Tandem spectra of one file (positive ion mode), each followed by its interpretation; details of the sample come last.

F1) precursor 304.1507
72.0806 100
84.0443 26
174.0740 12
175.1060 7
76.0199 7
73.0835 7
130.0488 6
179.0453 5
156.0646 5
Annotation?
C12H22N3O6+; most likely C12H21N3O6 as [M+H]+. No structure assigned. tR 4.2 min.
Candidates for C12H21N3O6 [M+H]+, with the chance of each: gamma-Glu-Val-Gly, CC(C)C(NC(=O)CCC(N)C(=O)O)C(=O)NCC(=O)O: 11%; none of these: 89%

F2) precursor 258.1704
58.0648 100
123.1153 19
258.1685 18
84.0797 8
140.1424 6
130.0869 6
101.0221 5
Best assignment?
C13H24NO4+; most likely C13H23NO4 as [M+H]+. No structure assigned. tR 7.1 min.
Candidates for C13H23NO4 [M+H]+, with the chance of each: 4-oxo-4-(2,2,6,6-tetramethylpiperidin-4-yl)oxybutanoic acid, CC1(C)CC(OC(=O)CCC(=O)O)CC(C)(C)N1: 39%; COC(=O)CC(=O)OC1CC(C)(C)NC(C)(C)C1: 7%; none of these: 54%

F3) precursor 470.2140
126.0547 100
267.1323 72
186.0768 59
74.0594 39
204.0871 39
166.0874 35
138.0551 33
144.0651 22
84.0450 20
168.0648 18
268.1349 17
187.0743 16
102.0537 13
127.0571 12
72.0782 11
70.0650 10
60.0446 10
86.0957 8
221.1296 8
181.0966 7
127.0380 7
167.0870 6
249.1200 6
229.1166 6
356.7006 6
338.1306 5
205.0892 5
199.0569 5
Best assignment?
C21H32N3O9+; most likely C21H31N3O9 as [M+H]+. No structure assigned. Likely class: Carboxylic acids and derivatives. tR 7.4 min.
Candidates for C21H31N3O9 [M+H]+, with the chance of each: CC(=O)NC1C(OC(C)C(N)C(=O)NC(Cc2ccccc2)C(=O)O)OC(CO)C(O)C1O (in silico): 22%; none of these: 78%

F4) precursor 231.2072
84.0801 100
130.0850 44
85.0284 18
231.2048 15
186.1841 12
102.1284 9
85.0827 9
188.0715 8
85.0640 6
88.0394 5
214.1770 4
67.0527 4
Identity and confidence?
C12H27N2O2+; most likely C12H26N2O2 as [M+H]+. No structure assigned. Likely class: Carboxylic acids and derivatives. tR 7.2 min.
Candidates for C12H26N2O2 [M+H]+, with the chance of each: 2-amino-6-(dipropylamino)hexanoic acid, CCCN(CCC)CCCCC(N)C(=O)O: 21%; 2-amino-6-(hexylamino)hexanoic acid, CCCCCCNCCCCC(N)C(=O)O: 19%; none of these: 60%

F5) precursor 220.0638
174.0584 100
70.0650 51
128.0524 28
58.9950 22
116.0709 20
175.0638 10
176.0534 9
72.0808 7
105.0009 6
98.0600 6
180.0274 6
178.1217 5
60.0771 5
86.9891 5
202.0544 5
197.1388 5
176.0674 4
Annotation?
C8H14NO4S+; most likely C8H13NO4S as [M+H]+. No structure assigned. Likely class: Carboxylic acids and derivatives. tR 4.0 min.
Candidates for C8H13NO4S [M+H]+, with the chance of each: CC1(C)SCC(C(=O)O)NC1C(=O)O (in silico): 12%; CCC(C(=O)O)C1NC(C(=O)O)CS1 (in silico): 3%; none of these: 85%

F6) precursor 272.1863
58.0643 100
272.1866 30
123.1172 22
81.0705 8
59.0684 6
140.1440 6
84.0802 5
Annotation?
C14H26NO4+; most likely C14H25NO4 as [M+H]+. No structure assigned. Likely class: Fatty Acyls. tR 8.4 min.
Candidates for C14H25NO4 [M+H]+, with the chance of each: COC(=O)CCC(=O)OC1CC(C)(C)NC(C)(C)C1: 25%; CC1(C)CC(OC(=O)CCCC(=O)O)CC(C)(C)N1: 23%; CC(CC(=O)OC1CC(C)(C)NC(C)(C)C1)C(=O)O: 4%; none of these: 48%

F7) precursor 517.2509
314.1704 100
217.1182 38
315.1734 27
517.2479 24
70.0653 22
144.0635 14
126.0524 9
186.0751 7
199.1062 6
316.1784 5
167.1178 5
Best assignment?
C22H37N4O10+; most likely C22H36N4O10 as [M+H]+. No structure assigned. Likely class: Polypeptides. tR 5.1 min.
Candidates for C22H36N4O10 [M+H]+, with the chance of each: CC(=O)NC1C(OC(C)C(NC(=O)C2CCCN2C(=O)C2CCCN2)C(=O)O)OC(CO)C(O)C1O (in silico): 22%; none of these: 78%

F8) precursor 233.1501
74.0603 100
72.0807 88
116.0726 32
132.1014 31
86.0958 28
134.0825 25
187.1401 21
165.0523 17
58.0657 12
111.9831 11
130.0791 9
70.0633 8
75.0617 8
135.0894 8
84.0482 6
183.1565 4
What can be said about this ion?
C10H21N2O4+; most likely C10H20N2O4 as [M+H]+. No structure assigned. Likely class: Carboxylic acids and derivatives. tR 6.1 min.
Candidates for C10H20N2O4 [M+H]+, with the chance of each: Thr-Ile, CCC(C)C(NC(=O)C(N)C(C)O)C(=O)O: 30%; Threonylleucine, CC(C)CC(NC(=O)C(N)C(C)O)C(=O)O: 7%; none of these: 63%

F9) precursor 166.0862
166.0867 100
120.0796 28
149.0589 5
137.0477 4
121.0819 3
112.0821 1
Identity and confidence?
The ion is C9H12NO2+. tR 7.2 min.

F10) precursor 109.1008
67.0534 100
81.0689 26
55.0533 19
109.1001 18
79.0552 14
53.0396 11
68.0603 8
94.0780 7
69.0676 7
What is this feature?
The ion is C8H13+. tR 10.0 min.

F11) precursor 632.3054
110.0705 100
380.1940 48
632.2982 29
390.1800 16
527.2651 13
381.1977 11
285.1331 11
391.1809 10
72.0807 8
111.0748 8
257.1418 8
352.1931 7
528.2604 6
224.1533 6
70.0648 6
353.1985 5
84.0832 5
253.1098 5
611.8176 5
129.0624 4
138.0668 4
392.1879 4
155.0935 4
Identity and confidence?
C29H42N7O9+; most likely C29H41N7O9 as [M+H]+. No structure assigned. tR 9.2 min.

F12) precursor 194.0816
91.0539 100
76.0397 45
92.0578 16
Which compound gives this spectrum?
C10H11NO3, seen as [M+H]+; assigned to Phenylacetylglycine, O=C(O)CNC(=O)Cc1ccccc1. Likely class: Carboxylic acids and derivatives. tR 8.9 min.
Candidates for C10H11NO3 [M+H]+, with the chance of each: Phenylacetylglycine, O=C(O)CNC(=O)Cc1ccccc1: 91%; none of these: 9%

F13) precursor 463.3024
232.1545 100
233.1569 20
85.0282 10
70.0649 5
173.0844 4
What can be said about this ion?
The ion is C22H43N2O8+. tR 6.8 min.

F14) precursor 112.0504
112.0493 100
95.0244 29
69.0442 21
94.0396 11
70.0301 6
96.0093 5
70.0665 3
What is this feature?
The ion is C4H6N3O+. Likely class: Diazines. tR 6.0 min.

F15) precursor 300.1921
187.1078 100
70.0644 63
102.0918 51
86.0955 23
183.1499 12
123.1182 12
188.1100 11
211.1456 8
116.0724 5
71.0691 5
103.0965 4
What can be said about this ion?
C14H26N3O4+; most likely C14H25N3O4 as [M+H]+. No structure assigned. tR 7.1 min.
Candidates for C14H25N3O4 [M+H]+, with the chance of each: Ile-Pro-Ala, CCC(C)C(N)C(=O)N1CCCC1C(=O)NC(C)C(=O)O: 17%; Leu-Pro-Ala, CC(C)CC(N)C(=O)N1CCCC1C(=O)NC(C)C(=O)O: 3%; none of these: 80%

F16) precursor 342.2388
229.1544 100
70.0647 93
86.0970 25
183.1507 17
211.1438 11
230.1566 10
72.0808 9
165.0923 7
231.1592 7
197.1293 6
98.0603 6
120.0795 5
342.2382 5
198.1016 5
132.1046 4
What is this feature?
[M+H]+, C17H31N3O4, NC(C(=O)N1CCCC1C(=O)NC(C(=O)O)C(C)CC)C(C)CC, diprotin A [level 2] Stereochemistry is not determined. Compound class: Organic acids and derivatives > Carboxylic acids and derivatives. tR 9.3 min.

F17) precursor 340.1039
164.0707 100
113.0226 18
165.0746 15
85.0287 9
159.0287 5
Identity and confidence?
C15H18NO8+; most likely C15H17NO8 as [M+H]+. No structure assigned. Likely class: Organooxygen compounds. tR 8.6 min.
Candidates for C15H17NO8 [M+H]+, with the chance of each: O=C1CCc2cc(OC3OC(C(=O)O)C(O)C(O)C3O)ccc2N1: 29%; C=CC(=O)Nc1ccc(OC2OC(C(=O)O)C(O)C(O)C2O)cc1: 4%; 5-Hydroxy-6-methoxyindole glucuronide, COc1cc2[nH]ccc2cc1OC1OC(C(=O)O)C(O)C(O)C1O: 4%; none of these: 63%

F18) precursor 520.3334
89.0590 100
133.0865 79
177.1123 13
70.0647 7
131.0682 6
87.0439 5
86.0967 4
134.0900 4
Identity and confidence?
The ion is C22H50NO12+. Likely class: Organooxygen compounds. tR 9.2 min.

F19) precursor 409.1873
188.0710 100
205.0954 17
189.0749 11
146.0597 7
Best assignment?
The ion is C22H25N4O4+. Likely class: Indoles and derivatives. tR 7.2 min.
Candidates for C11H12N2O2 [2M+H]+, with the chance of each: Tryptophan, NC(Cc1c[nH]c2ccccc12)C(=O)O: 30%; none of these: 70%

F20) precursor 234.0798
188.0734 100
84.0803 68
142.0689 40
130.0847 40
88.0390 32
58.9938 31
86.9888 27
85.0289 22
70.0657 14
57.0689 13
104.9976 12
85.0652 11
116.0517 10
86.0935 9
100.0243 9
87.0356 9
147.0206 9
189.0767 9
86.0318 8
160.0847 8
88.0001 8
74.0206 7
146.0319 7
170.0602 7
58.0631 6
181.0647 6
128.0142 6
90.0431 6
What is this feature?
C9H16NO4S+; most likely C9H15NO4S as [M+H]+. No structure assigned. Likely class: Carboxylic acids and derivatives. tR 6.7 min.
Candidates for C9H15NO4S [M+H]+, with the chance of each: CC(C)CC1(C(=O)O)NC(C(=O)O)CS1 (in silico): 16%; none of these: 84%

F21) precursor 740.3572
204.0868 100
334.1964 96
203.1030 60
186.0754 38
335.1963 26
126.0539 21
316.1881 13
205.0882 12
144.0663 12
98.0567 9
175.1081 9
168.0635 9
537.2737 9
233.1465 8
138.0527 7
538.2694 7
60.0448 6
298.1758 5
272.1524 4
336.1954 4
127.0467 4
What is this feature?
Unassigned. tR 6.7 min.

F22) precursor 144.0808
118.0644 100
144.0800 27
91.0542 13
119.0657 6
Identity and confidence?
Best ion formula, uncertain: C10H10N+. May be an in-source fragment. tR 7.3 min.

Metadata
Organism or sample type: Homo sapiens
Instrument: 6545 Q-TOF LC/MS
Material: lung cancer cell lysate
Strain: A549
Study: Metabolomics Workbench ST001610 - GNPS Control (DMSO 0.1%; v/v) and 10 uM DRB18 treated A549 lung cancer cells in vitro for 48 hours
